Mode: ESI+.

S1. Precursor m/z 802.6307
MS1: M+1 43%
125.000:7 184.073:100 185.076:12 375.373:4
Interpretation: PC 37:1, C45H88NO8P, [M+H]+; phosphatidylcholine by its class-specific fragments. RT = 8.7 min CE 35.
Peak formulas, by exact mass: m/z 184.073 C5H15NO4P+ | m/z 125.000 C2H6O4P+

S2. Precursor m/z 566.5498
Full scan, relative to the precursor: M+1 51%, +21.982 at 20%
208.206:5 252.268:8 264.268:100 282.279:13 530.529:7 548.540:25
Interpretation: ceramide; Cer 18:1;O2/18:0; C36H71NO3; [M+H]+. Double-bond positions are not determined. RT = 8.8 min CE 35.
Peak formulas, by exact mass: m/z 548.540 C36H70NO2+ (H2O lost) | m/z 530.529 C36H68NO+ (2 H2O lost) | m/z 282.279 C18H36NO+ | m/z 264.268 C18H34N+ | m/z 252.268 C17H34N+ | m/z 208.206 C14H26N+

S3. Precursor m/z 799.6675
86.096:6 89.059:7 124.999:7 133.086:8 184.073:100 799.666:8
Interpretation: [M+H]+ of SM 41:2;O2, C46H91N2O6P. RT = 8.8 min CE 35.
Peak formulas, by exact mass: m/z 799.666 C46H92N2O6P+ (precursor) | m/z 184.073 C5H15NO4P+ | m/z 124.999 C2H6O4P+ | m/z 86.096 C5H12N+

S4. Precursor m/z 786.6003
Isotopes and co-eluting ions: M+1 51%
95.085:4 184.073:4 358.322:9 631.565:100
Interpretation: Ion formula C44H85NO8P+; adduct and structure open. Likely class: Glycerophospholipids. RT = 8.8 min CE 35.
Peak formulas, by exact mass: m/z 631.565 C41H75O4+ (C3H10NO4P lost) | m/z 184.073 C5H15NO4P+ | m/z 95.085 C7H11+

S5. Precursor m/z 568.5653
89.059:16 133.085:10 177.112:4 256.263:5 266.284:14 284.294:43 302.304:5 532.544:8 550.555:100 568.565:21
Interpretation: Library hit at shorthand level: Cer 36:0;O2 | C36H73NO3 | [M+H]+. RT = 8.8 min CE 35.
Peak formulas, by exact mass: m/z 568.565 C36H74NO3+ (precursor) | m/z 550.555 C36H72NO2+ (H2O lost) | m/z 532.544 C36H70NO+ (2 H2O lost) | m/z 302.304 C18H40NO2+ | m/z 284.294 C18H38NO+ | m/z 266.284 C18H36N+ | m/z 256.263 C16H34NO+

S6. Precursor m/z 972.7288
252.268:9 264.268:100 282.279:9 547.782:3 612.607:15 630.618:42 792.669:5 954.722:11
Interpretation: C54H102NO13+; most likely C54H101NO13 as [M+H]+. No structure assigned. Likely class: Sphingolipids. RT = 8.8 min CE 35.
Peak formulas, by exact mass: m/z 954.722 C54H100NO12+ (H2O lost) | m/z 792.669 C48H90NO7+ (C6H12O6 lost) | m/z 630.618 C42H80NO2+ | m/z 612.607 C42H78NO+ | m/z 282.279 C18H36NO+ | m/z 264.268 C18H34N+ | m/z 252.268 C17H34N+

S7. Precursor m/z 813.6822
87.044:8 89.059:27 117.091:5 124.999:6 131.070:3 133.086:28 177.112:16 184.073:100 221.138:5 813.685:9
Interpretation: [M+H]+ of SM 42:2;O2, C47H93N2O6P. RT = 8.8 min CE 35.
Peak formulas, by exact mass: m/z 813.685 C47H94N2O6P+ (precursor) | m/z 184.073 C5H15NO4P+ | m/z 124.999 C2H6O4P+ | m/z 117.091 C6H13O2+ | m/z 87.044 C4H7O2+

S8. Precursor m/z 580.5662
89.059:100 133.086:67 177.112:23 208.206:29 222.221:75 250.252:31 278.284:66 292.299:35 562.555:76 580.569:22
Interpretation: [M+H]+ of Cer 37:1;O2, C37H73NO3. RT = 8.9 min CE 35.
Peak formulas, by exact mass: m/z 580.569 C37H74NO3+ (precursor) | m/z 562.555 C37H72NO2+ (H2O lost) | m/z 292.299 C20H38N+ | m/z 278.284 C19H36N+ | m/z 250.252 C17H32N+ | m/z 222.221 C15H28N+ | m/z 208.206 C14H26N+

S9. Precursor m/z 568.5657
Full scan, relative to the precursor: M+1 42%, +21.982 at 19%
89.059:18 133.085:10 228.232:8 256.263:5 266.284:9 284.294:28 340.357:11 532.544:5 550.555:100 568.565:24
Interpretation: Tentative: Cer 36:0;O2 (C36H73NO3, [M+H]+). (ceramide). RT = 8.9 min CE 35.
Peak formulas, by exact mass: m/z 568.565 C36H74NO3+ (precursor) | m/z 550.555 C36H72NO2+ (H2O lost) | m/z 532.544 C36H70NO+ (2 H2O lost) | m/z 284.294 C18H38NO+ | m/z 266.284 C18H36N+ | m/z 256.263 C16H34NO+

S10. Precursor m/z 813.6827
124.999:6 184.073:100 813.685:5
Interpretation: C47H94N2O6P+; most likely C47H93N2O6P as [M+H]+. No structure assigned. RT = 8.9 min CE 35.
Peak formulas, by exact mass: m/z 813.685 C47H94N2O6P+ (precursor) | m/z 184.073 C5H15NO4P+ | m/z 124.999 C2H6O4P+

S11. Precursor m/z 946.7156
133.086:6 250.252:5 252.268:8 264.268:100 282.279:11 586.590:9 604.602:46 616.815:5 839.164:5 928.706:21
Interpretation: C52H100NO13+; most likely C52H99NO13 as [M+H]+. No structure assigned. Likely class: Sphingolipids. RT = 8.9 min CE 35.
Peak formulas, by exact mass: m/z 928.706 C52H98NO12+ (H2O lost) | m/z 604.602 C40H78NO2+ | m/z 586.590 C40H76NO+ | m/z 282.279 C18H36NO+ | m/z 264.268 C18H34N+ | m/z 252.268 C17H34N+ | m/z 250.252 C17H32N+

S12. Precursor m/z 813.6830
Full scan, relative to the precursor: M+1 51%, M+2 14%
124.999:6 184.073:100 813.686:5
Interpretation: C47H94N2O6P+; most likely C47H93N2O6P as [M+H]+. No structure assigned. RT = 9.0 min CE 35.
Peak formulas, by exact mass: m/z 813.686 C47H94N2O6P+ (precursor) | m/z 184.073 C5H15NO4P+ | m/z 124.999 C2H6O4P+

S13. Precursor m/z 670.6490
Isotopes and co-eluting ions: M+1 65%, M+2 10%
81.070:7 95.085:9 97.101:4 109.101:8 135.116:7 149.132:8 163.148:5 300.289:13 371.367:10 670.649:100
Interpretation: Ion formula C45H84NO2+; adduct and structure open. Likely class: Steroids and steroid derivatives. RT = 9.0 min CE 35.
Peak formulas, by exact mass: m/z 670.649 C45H84NO2+ (precursor) | m/z 371.367 C27H47+ | m/z 300.289 C18H38NO2+ | m/z 163.148 C12H19+ | m/z 149.132 C11H17+ | m/z 135.116 C10H15+ | m/z 109.101 C8H13+ | m/z 97.101 C7H13+ | m/z 95.085 C7H11+ | m/z 81.070 C6H9+

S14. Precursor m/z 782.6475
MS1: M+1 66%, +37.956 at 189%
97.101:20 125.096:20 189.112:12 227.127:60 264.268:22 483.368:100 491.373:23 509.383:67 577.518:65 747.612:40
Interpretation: Ion formula C46H88NO8+; adduct and structure open. Likely class: Glycerolipids. RT = 9.0 min CE 35.
Peak formulas, by exact mass: m/z 747.612 C46H83O7+ (H2O + NH3 lost) | m/z 577.518 C37H69O4+ | m/z 509.383 C30H53O6+ | m/z 483.368 C28H51O6+ | m/z 264.268 C18H34N+ | m/z 227.127 C12H19O4+ | m/z 189.112 C9H17O4+ | m/z 125.096 C8H13O+ | m/z 97.101 C7H13+

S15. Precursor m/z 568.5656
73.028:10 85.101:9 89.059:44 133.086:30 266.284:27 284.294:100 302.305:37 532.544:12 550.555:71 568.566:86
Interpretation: [M+H]+ of C36H73NO3. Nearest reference: Cer 36:0;O2; the fit is partial. RT = 9.0 min CE 35.
Peak formulas, by exact mass: m/z 568.566 C36H74NO3+ (precursor) | m/z 550.555 C36H72NO2+ (H2O lost) | m/z 532.544 C36H70NO+ (2 H2O lost) | m/z 302.305 C18H40NO2+ | m/z 284.294 C18H38NO+ | m/z 266.284 C18H36N+

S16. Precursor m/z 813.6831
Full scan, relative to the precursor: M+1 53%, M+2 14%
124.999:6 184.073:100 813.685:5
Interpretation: SM 42:2;O2, C47H93N2O6P, [M+H]+; sphingomyelin by its class-specific fragments. RT = 9.0 min CE 35.
Peak formulas, by exact mass: m/z 813.685 C47H94N2O6P+ (precursor) | m/z 184.073 C5H15NO4P+ | m/z 124.999 C2H6O4P+

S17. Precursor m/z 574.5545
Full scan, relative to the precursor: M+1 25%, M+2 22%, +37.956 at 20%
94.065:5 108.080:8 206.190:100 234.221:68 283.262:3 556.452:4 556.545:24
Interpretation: Ion formula C38H72NO2+; adduct and structure open. RT = 9.1 min CE 35.
Peak formulas, by exact mass: m/z 556.545 C38H70NO+ (H2O lost) | m/z 234.221 C16H28N+ | m/z 206.190 C14H24N+ | m/z 108.080 C7H10N+ | m/z 94.065 C6H8N+

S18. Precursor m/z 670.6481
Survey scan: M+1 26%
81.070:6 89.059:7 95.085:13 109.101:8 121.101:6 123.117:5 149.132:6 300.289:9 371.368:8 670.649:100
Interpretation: Ion formula C45H84NO2+; adduct and structure open. Likely class: Steroids and steroid derivatives. RT = 9.1 min CE 35.
Peak formulas, by exact mass: m/z 670.649 C45H84NO2+ (precursor) | m/z 300.289 C18H38NO2+ | m/z 149.132 C11H17+ | m/z 123.117 C9H15+ | m/z 121.101 C9H13+ | m/z 109.101 C8H13+ | m/z 95.085 C7H11+ | m/z 81.070 C6H9+

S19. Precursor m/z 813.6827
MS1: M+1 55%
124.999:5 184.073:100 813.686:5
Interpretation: Lipid: SM 42:2;O2 (C47H93N2O6P, [M+H]+). RT = 9.1 min CE 35.
Peak formulas, by exact mass: m/z 813.686 C47H94N2O6P+ (precursor) | m/z 184.073 C5H15NO4P+ | m/z 124.999 C2H6O4P+

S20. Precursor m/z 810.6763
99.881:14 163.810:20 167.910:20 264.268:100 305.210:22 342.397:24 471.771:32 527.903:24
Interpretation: HexCer 18:1;O2/24:1, C48H91NO8, [M+H]+; hexosylceramide by its class-specific fragments. RT = 9.1 min CE 35.
Peak formulas, by exact mass: m/z 305.210 C19H29O3+ | m/z 264.268 C18H34N+

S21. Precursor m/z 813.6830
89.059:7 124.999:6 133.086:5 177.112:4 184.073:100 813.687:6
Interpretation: [M+H]+ of SM 42:2;O2, C47H93N2O6P. RT = 9.2 min CE 35.
Peak formulas, by exact mass: m/z 813.687 C47H94N2O6P+ (precursor) | m/z 184.073 C5H15NO4P+ | m/z 124.999 C2H6O4P+

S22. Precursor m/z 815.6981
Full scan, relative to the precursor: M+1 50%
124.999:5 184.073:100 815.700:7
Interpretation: C47H96N2O6P+; most likely C47H95N2O6P as [M+H]+. No structure assigned. Likely class: Sphingolipids. RT = 9.2 min CE 35.
Peak formulas, by exact mass: m/z 815.700 C47H96N2O6P+ (precursor) | m/z 184.073 C5H15NO4P+ | m/z 124.999 C2H6O4P+

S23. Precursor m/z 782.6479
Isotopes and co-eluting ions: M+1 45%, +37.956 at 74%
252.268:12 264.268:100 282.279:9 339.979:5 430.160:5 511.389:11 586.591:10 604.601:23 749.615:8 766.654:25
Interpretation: Head-group and chain ions give hexosylceramide: HexCer 18:1;O2/22:1, C46H87NO8, [M+H]+. RT = 9.2 min CE 35.
Peak formulas, by exact mass: m/z 604.601 C40H78NO2+ (C6H10O6 lost) | m/z 586.591 C40H76NO+ (C6H12O7 lost) | m/z 282.279 C18H36NO+ | m/z 264.268 C18H34N+ | m/z 252.268 C17H34N+

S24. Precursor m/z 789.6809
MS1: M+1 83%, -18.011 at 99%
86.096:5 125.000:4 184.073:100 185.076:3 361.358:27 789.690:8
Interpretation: Fragments are those of a sphingomyelin. Mass fits SM 40:0;O2, C45H93N2O6P, as [M+H]+. RT = 9.2 min CE 35.
Peak formulas, by exact mass: m/z 789.690 C45H94N2O6P+ (precursor) | m/z 184.073 C5H15NO4P+ | m/z 86.096 C5H12N+

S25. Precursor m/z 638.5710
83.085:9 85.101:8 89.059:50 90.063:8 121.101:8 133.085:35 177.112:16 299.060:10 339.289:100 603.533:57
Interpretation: C39H76NO5+; most likely C39H72O5 as [M+NH4]+. No structure assigned. RT = 9.2 min CE 35.
Peak formulas, by exact mass: m/z 603.533 C39H71O4+ (H2O + NH3 lost) | m/z 339.289 C21H39O3+ | m/z 121.101 C9H13+ | m/z 85.101 C6H13+ | m/z 83.085 C6H11+

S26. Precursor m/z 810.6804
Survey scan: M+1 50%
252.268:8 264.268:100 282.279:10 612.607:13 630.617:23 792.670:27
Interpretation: Head-group and chain ions give hexosylceramide: HexCer 18:1;O2/24:1, C48H91NO8, [M+H]+. Double-bond positions are not determined. RT = 9.2 min CE 35.
Peak formulas, by exact mass: m/z 792.670 C48H90NO7+ (H2O lost) | m/z 630.617 C42H80NO2+ (C6H12O6 lost) | m/z 612.607 C42H78NO+ (C6H14O7 lost) | m/z 282.279 C18H36NO+ | m/z 264.268 C18H34N+ | m/z 252.268 C17H34N+

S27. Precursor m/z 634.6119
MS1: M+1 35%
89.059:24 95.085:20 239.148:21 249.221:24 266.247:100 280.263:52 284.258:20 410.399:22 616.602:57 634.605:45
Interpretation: Ion formula C41H80NO3+; adduct and structure open. Likely class: Sphingolipids. RT = 9.2 min CE 35.
Peak formulas, by exact mass: m/z 634.605 C41H80NO3+ (precursor) | m/z 616.602 C41H78NO2+ (H2O lost) | m/z 410.399 C26H52NO2+ | m/z 284.258 C17H34NO2+ | m/z 280.263 C18H34NO+ | m/z 266.247 C17H32NO+ | m/z 249.221 C17H29O+ | m/z 95.085 C7H11+

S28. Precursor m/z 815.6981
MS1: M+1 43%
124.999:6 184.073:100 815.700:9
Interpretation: C47H96N2O6P+; most likely C47H95N2O6P as [M+H]+. No structure assigned. Likely class: Sphingolipids. RT = 9.2 min CE 35.
Peak formulas, by exact mass: m/z 815.700 C47H96N2O6P+ (precursor) | m/z 184.073 C5H15NO4P+ | m/z 124.999 C2H6O4P+

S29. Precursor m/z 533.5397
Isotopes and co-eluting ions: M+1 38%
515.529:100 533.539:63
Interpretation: Ion formula C35H69N2O+; adduct and structure open. Likely class: Fatty Acyls. RT = 9.2 min CE 35.
Peak formulas, by exact mass: m/z 533.539 C35H69N2O+ (precursor) | m/z 515.529 C35H67N2+ (H2O lost)

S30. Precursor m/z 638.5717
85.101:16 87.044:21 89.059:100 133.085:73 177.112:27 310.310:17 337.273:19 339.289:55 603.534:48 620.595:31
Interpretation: C39H76NO5+; most likely C39H72O5 as [M+NH4]+. No structure assigned. Likely class: Glycerolipids. RT = 9.3 min CE 35.
Peak formulas, by exact mass: m/z 603.534 C39H71O4+ (H2O + NH3 lost) | m/z 339.289 C21H39O3+ | m/z 337.273 C21H37O3+ | m/z 310.310 C20H40NO+ | m/z 87.044 C4H7O2+ | m/z 85.101 C6H13+

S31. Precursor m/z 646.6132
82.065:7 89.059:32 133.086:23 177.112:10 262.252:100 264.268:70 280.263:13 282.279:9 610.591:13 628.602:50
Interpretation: [M+H]+ of Cer 42:3;O2, C42H79NO3. RT = 9.3 min CE 35.
Peak formulas, by exact mass: m/z 628.602 C42H78NO2+ (H2O lost) | m/z 610.591 C42H76NO+ (2 H2O lost) | m/z 282.279 C18H36NO+ | m/z 280.263 C18H34NO+ | m/z 264.268 C18H34N+ | m/z 262.252 C18H32N+ | m/z 82.065 C5H8N+

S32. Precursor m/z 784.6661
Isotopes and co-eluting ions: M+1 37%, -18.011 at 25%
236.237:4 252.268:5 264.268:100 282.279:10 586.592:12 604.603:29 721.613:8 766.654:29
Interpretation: [M+H]+ of HexCer 18:1;O2/22:0, C46H89NO8 (rule-based lipid annotation). Double-bond positions are not determined. RT = 9.3 min CE 35.
Peak formulas, by exact mass: m/z 766.654 C46H88NO7+ (H2O lost) | m/z 604.603 C40H78NO2+ (C6H12O6 lost) | m/z 586.592 C40H76NO+ (C6H14O7 lost) | m/z 282.279 C18H36NO+ | m/z 264.268 C18H34N+ | m/z 252.268 C17H34N+ | m/z 236.237 C16H30N+

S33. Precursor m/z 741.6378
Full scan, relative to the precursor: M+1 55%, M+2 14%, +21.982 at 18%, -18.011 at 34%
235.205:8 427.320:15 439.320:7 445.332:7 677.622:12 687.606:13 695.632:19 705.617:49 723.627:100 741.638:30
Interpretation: Ion formula probably C48H85O5+. RT = 9.3 min CE 35.
Peak formulas, by exact mass: m/z 741.638 C48H85O5+ (precursor) | m/z 723.627 C48H83O4+ (H2O lost) | m/z 705.617 C48H81O3+ (2 H2O lost) | m/z 695.632 C47H83O3+ (CH2O2 lost) | m/z 687.606 C48H79O2+ (3 H2O lost) | m/z 677.622 C47H81O2+ (CH2O2 + H2O lost) | m/z 445.332 C28H45O4+ | m/z 427.320 C28H43O3+ | m/z 235.205 C16H27O+

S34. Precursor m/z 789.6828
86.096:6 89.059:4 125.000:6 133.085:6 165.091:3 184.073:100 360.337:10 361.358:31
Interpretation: sphingomyelin; SM 40:0;O2; C45H93N2O6P; [M+H]+. RT = 9.3 min CE 35.
Peak formulas, by exact mass: m/z 184.073 C5H15NO4P+ | m/z 125.000 C2H6O4P+ | m/z 86.096 C5H12N+

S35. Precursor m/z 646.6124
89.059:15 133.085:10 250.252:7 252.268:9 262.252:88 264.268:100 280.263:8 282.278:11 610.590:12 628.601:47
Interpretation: [M+H]+ of Cer 42:3;O2, C42H79NO3. RT = 9.4 min CE 35.
Peak formulas, by exact mass: m/z 628.601 C42H78NO2+ (H2O lost) | m/z 610.590 C42H76NO+ (2 H2O lost) | m/z 282.278 C18H36NO+ | m/z 280.263 C18H34NO+ | m/z 264.268 C18H34N+ | m/z 262.252 C18H32N+ | m/z 252.268 C17H34N+ | m/z 250.252 C17H32N+

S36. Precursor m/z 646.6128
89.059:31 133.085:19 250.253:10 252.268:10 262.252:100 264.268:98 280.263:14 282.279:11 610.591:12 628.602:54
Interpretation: [M+H]+ of Cer 42:3;O2, C42H79NO3. RT = 9.4 min CE 35.
Peak formulas, by exact mass: m/z 628.602 C42H78NO2+ (H2O lost) | m/z 610.591 C42H76NO+ (2 H2O lost) | m/z 282.279 C18H36NO+ | m/z 280.263 C18H34NO+ | m/z 264.268 C18H34N+ | m/z 262.252 C18H32N+ | m/z 252.268 C17H34N+ | m/z 250.253 C17H32N+

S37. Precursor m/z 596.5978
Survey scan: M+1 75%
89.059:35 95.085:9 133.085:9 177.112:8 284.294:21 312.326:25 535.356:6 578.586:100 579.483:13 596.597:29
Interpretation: C38H78NO3+; most likely C38H77NO3 as [M+H]+. No structure assigned. Likely class: Sphingolipids. RT = 9.5 min CE 35.
Peak formulas, by exact mass: m/z 596.597 C38H78NO3+ (precursor) | m/z 578.586 C38H76NO2+ (H2O lost) | m/z 312.326 C20H42NO+ | m/z 284.294 C18H38NO+ | m/z 95.085 C7H11+

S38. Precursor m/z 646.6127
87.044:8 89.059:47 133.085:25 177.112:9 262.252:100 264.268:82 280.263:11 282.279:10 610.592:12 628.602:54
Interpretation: [M+H]+ of Cer 42:3;O2, C42H79NO3. RT = 9.5 min CE 35.
Peak formulas, by exact mass: m/z 628.602 C42H78NO2+ (H2O lost) | m/z 610.592 C42H76NO+ (2 H2O lost) | m/z 282.279 C18H36NO+ | m/z 280.263 C18H34NO+ | m/z 264.268 C18H34N+ | m/z 262.252 C18H32N+ | m/z 87.044 C4H7O2+

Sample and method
Sample origin: Homo sapiens
Instrument: Obitrap ID-X Tribrid
Sample: time: 219 days post-mortem; method: reversed-phase C18, positive ESI, lipidomics; decomposition stage: Skeletonised; clinical group: deceased body donor; material: tibial bone
Data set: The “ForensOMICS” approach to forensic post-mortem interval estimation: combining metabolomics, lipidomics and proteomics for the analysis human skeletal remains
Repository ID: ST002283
